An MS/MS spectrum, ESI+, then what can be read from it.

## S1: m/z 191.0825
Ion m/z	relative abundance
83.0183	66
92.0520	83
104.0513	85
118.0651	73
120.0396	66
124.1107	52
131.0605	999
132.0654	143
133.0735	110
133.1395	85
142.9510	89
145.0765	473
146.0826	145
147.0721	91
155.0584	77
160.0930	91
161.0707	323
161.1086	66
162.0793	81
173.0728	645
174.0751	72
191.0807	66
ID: C10H10N2O2, [M+H]+: Procodazole or an isomer (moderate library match). O=C(O)CCc1nc2ccccc2[nH]1. Compound class: Benzimidazoles. Elutes at 51 s.
Peak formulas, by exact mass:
191.0807: precursor
173.0728: C10H9N2O+ loss of H2O
145.0765: C9H9N2+ loss of CH2O2
131.0605: C8H7N2+ loss of C2H4O2
118.0651: C8H8N+ loss of C2H3NO2
104.0513: C7H6N+ loss of C3H5NO2

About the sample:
Instrument: impact
Sample: extract: carbon solid-phase filter; material: sea surface water; method: injection 20 uL
Study: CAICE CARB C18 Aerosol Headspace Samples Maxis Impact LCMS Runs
Tags: CAICE
